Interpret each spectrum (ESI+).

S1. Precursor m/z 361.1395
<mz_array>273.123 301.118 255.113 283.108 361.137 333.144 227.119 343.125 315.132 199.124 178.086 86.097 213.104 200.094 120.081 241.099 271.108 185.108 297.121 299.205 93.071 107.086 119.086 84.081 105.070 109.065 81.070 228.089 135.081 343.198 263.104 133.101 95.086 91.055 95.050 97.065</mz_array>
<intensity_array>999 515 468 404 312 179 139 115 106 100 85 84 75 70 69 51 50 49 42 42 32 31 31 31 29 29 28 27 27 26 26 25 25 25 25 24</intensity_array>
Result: Ion C18H21N2O6+, likely [M+H]+ of C18H20N2O6; structure open. Elutes at 5.4 min.
Structure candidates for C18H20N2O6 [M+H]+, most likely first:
CC1=C(CCC(=O)O)C(=Cc2[nH]c(C=O)c(C)c2CCC(=O)O)NC1=O (in silico) 9%
Cc1c(-c2[nH]c(C=O)c(CCC(=O)O)c2C)[nH]c(C=O)c1CCC(=O)O (in silico) 3%
Cc1c(C=O)[nH]c(-c2[nH]c(C=O)c(C)c2CCC(=O)O)c1CCC(=O)O (in silico) 3%
not listed 85%

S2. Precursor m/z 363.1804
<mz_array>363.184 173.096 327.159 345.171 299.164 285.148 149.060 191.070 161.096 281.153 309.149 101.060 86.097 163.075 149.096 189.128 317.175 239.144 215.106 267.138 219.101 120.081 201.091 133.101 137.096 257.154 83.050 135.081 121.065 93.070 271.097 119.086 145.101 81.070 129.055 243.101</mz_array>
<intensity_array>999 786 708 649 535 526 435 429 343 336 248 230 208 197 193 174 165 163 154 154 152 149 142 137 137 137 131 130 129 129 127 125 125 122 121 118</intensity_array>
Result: No confident match or formula. Elutes at 5.4 min.

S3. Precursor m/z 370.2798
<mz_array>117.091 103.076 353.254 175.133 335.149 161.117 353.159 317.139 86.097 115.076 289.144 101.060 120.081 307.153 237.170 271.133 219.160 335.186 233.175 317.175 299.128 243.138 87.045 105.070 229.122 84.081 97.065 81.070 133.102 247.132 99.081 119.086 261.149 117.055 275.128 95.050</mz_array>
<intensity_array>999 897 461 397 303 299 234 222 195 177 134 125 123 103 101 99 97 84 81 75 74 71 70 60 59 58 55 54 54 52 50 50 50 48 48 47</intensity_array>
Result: Ion C17H40NO7+, likely [M+NH4]+ of C17H36O7; structure open. Elutes at 5.6 min.

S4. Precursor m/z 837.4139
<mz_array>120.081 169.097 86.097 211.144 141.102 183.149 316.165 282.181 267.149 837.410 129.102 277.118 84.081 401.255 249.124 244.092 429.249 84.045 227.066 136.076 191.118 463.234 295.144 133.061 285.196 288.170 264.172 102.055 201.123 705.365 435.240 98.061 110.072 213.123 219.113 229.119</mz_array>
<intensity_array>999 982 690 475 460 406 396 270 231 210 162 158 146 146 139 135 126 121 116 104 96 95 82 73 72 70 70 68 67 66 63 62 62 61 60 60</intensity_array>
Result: Ion C41H57N8O11+, likely [M+H]+ of C41H56N8O11; structure open. Elutes at 5.5 min.

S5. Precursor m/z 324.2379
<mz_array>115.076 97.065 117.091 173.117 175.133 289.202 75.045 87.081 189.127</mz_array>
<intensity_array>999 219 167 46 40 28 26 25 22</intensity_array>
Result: Ion C15H34NO6+, likely [M+NH4]+ of C15H30O6; structure open. Elutes at 5.4 min.

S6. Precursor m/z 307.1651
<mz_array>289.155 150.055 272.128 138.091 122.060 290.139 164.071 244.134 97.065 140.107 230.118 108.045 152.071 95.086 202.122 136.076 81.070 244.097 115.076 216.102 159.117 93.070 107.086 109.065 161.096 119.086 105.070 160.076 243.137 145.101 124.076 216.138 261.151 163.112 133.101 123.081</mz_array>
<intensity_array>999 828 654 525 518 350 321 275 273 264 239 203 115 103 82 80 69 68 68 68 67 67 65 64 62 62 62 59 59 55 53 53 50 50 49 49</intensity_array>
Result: No annotation. Elutes at 5.7 min.

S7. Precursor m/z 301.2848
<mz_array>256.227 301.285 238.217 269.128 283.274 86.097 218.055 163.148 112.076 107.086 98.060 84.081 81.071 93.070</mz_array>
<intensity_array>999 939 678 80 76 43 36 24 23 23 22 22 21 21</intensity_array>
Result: Ion C17H37N2O2+, likely [M+H]+ of C17H36N2O2; structure open. Elutes at 5.7 min.

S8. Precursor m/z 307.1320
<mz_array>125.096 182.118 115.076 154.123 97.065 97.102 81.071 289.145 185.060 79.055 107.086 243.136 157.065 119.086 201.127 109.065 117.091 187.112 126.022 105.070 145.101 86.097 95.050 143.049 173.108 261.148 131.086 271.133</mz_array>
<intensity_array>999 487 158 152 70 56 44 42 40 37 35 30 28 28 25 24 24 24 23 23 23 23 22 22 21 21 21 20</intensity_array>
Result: Ion C12H23N2O5S+, likely [M+H]+ of C12H22N2O5S; structure open. Class: Carboxylic acids and derivatives. Elutes at 5.4 min.
Structure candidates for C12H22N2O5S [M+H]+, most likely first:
CCCCCC=CC(=O)NCC(=O)NCCS(=O)(=O)O (in silico) 18%
not listed 82%

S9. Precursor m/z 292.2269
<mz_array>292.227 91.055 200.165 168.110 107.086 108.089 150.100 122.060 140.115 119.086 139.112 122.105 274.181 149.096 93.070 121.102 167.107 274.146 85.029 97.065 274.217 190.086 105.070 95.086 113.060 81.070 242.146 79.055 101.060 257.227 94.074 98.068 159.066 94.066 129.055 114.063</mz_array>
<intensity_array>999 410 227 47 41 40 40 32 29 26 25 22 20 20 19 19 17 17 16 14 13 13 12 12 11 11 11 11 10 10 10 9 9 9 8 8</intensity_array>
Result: Ion C18H30NO2+, likely [M+H]+ of C18H29NO2; structure open. Elutes at 5.6 min.

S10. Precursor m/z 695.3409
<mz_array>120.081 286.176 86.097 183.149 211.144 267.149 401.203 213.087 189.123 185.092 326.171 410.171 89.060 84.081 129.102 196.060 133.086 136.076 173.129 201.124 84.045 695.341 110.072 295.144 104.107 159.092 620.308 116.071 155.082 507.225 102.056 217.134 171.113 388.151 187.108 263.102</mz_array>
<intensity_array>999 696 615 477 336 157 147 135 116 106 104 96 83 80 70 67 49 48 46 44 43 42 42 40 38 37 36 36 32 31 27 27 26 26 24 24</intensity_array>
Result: Ion C35H47N6O9+, likely [M+H]+ of C35H46N6O9; structure open. Class: Polypeptides. Elutes at 5.7 min.
Structure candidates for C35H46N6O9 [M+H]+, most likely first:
CC(C)CC(NC(=O)C1CCCN1C(=O)C(CC(=O)O)NC(=O)C(Cc1ccccc1)NC(=O)C(N)Cc1ccccc1)C(=O)NCC(=O)O (in silico) 9%
CCC(C)C(NC(=O)C1CCCN1C(=O)C(CC(=O)O)NC(=O)C(Cc1ccccc1)NC(=O)C(N)Cc1ccccc1)C(=O)NCC(=O)O (in silico) 3%
not listed 88%

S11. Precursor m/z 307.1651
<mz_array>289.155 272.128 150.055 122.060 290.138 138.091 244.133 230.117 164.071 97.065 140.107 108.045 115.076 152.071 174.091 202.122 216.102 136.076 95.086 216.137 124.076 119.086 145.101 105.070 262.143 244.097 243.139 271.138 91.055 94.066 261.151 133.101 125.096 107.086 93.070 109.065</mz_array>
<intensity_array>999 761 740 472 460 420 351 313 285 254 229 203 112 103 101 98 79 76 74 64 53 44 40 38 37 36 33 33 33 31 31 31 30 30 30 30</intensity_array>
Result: The ion is C16H23N2O4+. Elutes at 5.6 min.

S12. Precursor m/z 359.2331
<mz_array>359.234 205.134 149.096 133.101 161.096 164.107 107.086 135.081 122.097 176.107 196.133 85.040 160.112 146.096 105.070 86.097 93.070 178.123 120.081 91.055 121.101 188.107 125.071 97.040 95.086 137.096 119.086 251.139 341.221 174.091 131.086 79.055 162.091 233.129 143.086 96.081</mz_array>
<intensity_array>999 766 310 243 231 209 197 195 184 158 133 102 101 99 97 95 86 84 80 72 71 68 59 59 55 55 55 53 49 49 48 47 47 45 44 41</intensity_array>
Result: The ion is C21H31N2O3+. Elutes at 5.4 min.

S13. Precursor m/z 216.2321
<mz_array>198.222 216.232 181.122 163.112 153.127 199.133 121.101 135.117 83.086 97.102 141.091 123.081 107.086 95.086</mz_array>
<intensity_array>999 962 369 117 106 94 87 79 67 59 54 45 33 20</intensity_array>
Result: Ion C13H30NO+, likely [M+H]+ of C13H29NO; structure open. Elutes at 5.6 min.

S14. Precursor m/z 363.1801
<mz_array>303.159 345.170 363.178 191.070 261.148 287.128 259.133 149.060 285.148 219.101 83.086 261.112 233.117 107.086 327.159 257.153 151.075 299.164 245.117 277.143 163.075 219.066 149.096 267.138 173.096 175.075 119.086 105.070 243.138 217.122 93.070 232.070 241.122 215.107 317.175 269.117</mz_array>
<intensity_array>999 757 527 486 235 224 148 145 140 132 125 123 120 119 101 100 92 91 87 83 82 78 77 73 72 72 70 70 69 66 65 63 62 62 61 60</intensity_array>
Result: Not annotated. Elutes at 5.7 min.

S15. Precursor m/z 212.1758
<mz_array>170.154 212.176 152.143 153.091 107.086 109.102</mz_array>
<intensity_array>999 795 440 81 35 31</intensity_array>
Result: Ion C11H22N3O+, likely [M+H]+ of C11H21N3O; structure open. Elutes at 5.4 min.

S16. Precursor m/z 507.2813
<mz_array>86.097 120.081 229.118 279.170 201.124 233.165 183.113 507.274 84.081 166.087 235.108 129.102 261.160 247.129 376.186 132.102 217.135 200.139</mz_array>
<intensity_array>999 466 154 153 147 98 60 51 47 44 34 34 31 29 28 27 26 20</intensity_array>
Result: Ion C25H39N4O7+, likely [M+H]+ of C25H38N4O7; structure open. Elutes at 5.5 min.

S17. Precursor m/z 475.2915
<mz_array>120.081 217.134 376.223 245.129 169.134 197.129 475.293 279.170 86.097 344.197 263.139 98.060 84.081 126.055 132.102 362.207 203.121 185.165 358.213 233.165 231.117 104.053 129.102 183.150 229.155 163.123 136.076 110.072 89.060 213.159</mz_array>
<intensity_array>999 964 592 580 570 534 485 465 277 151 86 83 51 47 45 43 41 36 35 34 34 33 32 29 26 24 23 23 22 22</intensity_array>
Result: Ion C25H39N4O5+, likely [M+H]+ of C25H38N4O5; structure open. Elutes at 5.4 min.

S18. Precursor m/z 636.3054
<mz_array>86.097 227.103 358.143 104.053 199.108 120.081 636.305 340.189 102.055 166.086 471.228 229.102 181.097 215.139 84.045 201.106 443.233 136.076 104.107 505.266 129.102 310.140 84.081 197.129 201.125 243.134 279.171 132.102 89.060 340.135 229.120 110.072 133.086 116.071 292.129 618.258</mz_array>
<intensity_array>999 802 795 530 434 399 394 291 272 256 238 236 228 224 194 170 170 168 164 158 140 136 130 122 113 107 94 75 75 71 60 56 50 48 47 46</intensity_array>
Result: Ion C30H46N5O8S+, likely [M+H]+ of C30H45N5O8S; structure open. Elutes at 5.7 min.
Structure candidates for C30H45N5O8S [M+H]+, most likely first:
CCC(C)C(NC(=O)C(CCC(=O)O)NC(=O)C1CCCN1C(=O)C(N)CCSC)C(=O)NC(Cc1ccccc1)C(=O)O (in silico) 10%
not listed 90%

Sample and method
Source given for the study: Lingulodinium
Instrument: Q Exactive
Material: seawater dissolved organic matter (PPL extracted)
Setting: coastal pier, red tide bloom
Method: positive mode
Data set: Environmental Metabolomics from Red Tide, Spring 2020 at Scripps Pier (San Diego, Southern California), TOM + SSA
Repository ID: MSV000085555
